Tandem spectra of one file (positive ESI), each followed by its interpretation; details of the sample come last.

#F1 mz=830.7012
830.6988	100	C48H97NO7P+ (precursor)
184.0726	20	C5H15NO4P+
710.3839	9
751.5619	6
711.3776	3
751.7669	3
771.4924	2
751.6278	2
632.6376	2
647.5000	2	C36H72O7P+
580.5353	1
695.5640	1
751.4044	1
770.4722	1
650.6343	1
599.5042	1
Interpretation: [M+H]+ of PC O-40:1, C48H96NO7P (rule-based lipid annotation). Only the total of carbons and double bonds is known. Retention time: 541 s.

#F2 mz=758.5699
758.5718	100	C42H81NO8P+ (precursor)
647.4586	24
184.0732	23	C5H15NO4P+
650.4703	7
632.6391	1
441.2939	1
650.6392	1
591.3966	1
347.1819	1
264.2686	1
124.9993	1
Interpretation: Level 3: PC 34:2 | C42H80NO8P | [M+H]+. Retention time: 545 s.

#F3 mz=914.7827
879.7448	100	C57H99O6+ (loss of H2O + NH3)
914.7794	58	C57H104NO7+ (precursor)
910.7318	22
599.5040	17	C39H67O4+
597.4886	13	C39H65O4+
893.7274	10
601.5195	9	C39H69O4+
613.4850	8	C39H65O5+
897.7529	4
861.7354	3
261.2206	3
575.5062	2
Interpretation: Likely formula C57H100O7 ([M+NH4]+, ion C57H104NO7+). Estimated probability 0.95. Retention time: 546 s.

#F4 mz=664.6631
646.6478	100	C43H84NO2+ (loss of H2O)
264.2683	40	C18H34N+
664.6589	22	C43H86NO3+ (precursor)
369.3513	14
647.5447	9
628.6337	9
282.2790	6	C18H36NO+
279.1935	5
252.2663	4
278.2835	3
629.6166	3
292.2975	2
Interpretation: Cer 18:1;O2/25:0, C43H85NO3, [M+H]+; ceramide by its class-specific fragments. Retention time: 546 s.

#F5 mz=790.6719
184.0728	100	C5H15NO4P+
766.6693	82
766.6029	51
766.5433	18
185.0755	10
772.5437	8
88.1123	7	C5H14N+
186.0768	5
625.5101	4
369.3463	4
616.1638	4
696.6995	4
788.1060	3
Interpretation: Level 3: PC O-37:0 | C45H92NO7P | [M+H]+. Retention time: 548 s.

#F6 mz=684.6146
684.6144	100	C41H82NO6+ (precursor)
495.4409	36	C31H59O4+
383.3147	29	C23H43O4+
523.4724	25	C33H63O4+
411.3472	24	C25H47O4+
467.4095	17	C29H55O4+
369.3505	16	C27H45+
439.3781	10	C27H51O4+
551.5046	10	C35H67O4+
529.4609	2
355.2847	2	C21H39O4+
155.1433	2	C10H19O+
387.3625	2
649.5922	2
473.4056	1
579.5384	1
371.3623	1
Interpretation: triacylglycerol; TG 38:0; C41H78O6; [M+NH4]+. Sum composition; the individual chains are not resolved. Retention time: 552 s.

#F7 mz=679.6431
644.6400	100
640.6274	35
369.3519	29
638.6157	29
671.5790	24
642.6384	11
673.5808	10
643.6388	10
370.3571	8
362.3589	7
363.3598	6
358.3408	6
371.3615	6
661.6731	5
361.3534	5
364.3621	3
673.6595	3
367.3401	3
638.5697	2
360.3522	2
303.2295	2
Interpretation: No annotation. Retention time: 557 s.

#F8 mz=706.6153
369.3529	100	C27H45+
683.6323	60
679.6148	36
671.5769	24	C47H75O2+ (loss of H2O + NH3)
367.3363	22	C27H43+
706.6131	16	C47H80NO3+ (precursor)
644.6408	8
370.3560	7
303.2315	6	C20H31O2+
147.1156	4
385.3440	3
161.1318	3
175.1472	3
233.2264	2
Interpretation: Lipid CE 20:4;O (C47H76O3, [M+NH4]+); chains and positions are not fixed. Estimated probability 0.93. Retention time: 558 s.

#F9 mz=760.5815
760.5833	100	C42H83NO8P+ (precursor)
184.0728	25	C5H15NO4P+
687.5654	19	C40H80O6P+ (loss of C2H3NO2)
369.3513	19	C27H45+
685.5535	19	C40H78O6P+ (loss of C2H5NO2)
319.2256	2	C20H31O3+
317.2092	1
185.0748	1
243.2117	1
125.0002	1
687.7084	1
189.1627	1
318.2102	1
186.0751	1
369.3789	1
685.6232	1
287.2785	1
Interpretation: [M+H]+ of PC 34:1, C42H82NO8P (rule-based lipid annotation). Retention time: 570 s.

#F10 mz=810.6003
810.6013	100	C46H85NO8P+ (precursor)
184.0724	21	C5H15NO4P+
760.5832	16	C42H83NO8P+ (loss of C4H2)
774.6725	12
687.5637	2
685.5489	2
774.5994	1
807.9976	1
751.5163	1
756.5557	1
369.3557	1
Interpretation: Fragments are those of a phosphatidylcholine. Mass fits PC 38:4, C46H84NO8P, as [M+H]+. Retention time: 570 s.

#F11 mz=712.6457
712.6447	100	C43H86NO6+ (precursor)
439.3778	80	C27H51O4+
551.5027	51	C35H67O4+
369.3498	8	C27H45+
495.4397	6	C31H59O4+
411.3466	6	C25H47O4+
467.4067	6	C29H55O4+
523.4709	5	C33H63O4+
663.5695	2
Interpretation: triacylglycerol; TG 40:0; C43H82O6; [M+NH4]+. Retention time: 571 s.

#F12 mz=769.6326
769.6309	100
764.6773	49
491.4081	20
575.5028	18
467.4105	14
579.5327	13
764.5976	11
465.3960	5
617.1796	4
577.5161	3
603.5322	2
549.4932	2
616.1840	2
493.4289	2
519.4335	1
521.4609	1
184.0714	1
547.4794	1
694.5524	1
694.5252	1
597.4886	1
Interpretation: No confident match or formula. Retention time: 580 s.

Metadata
Sample origin: Mus musculus
Study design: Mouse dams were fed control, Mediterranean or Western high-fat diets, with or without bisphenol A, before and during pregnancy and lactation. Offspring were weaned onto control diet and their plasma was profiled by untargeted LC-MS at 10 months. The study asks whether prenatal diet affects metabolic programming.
Treatment: maternal Western diet plus BPA
Time: 10 months
Material: plasma
Project: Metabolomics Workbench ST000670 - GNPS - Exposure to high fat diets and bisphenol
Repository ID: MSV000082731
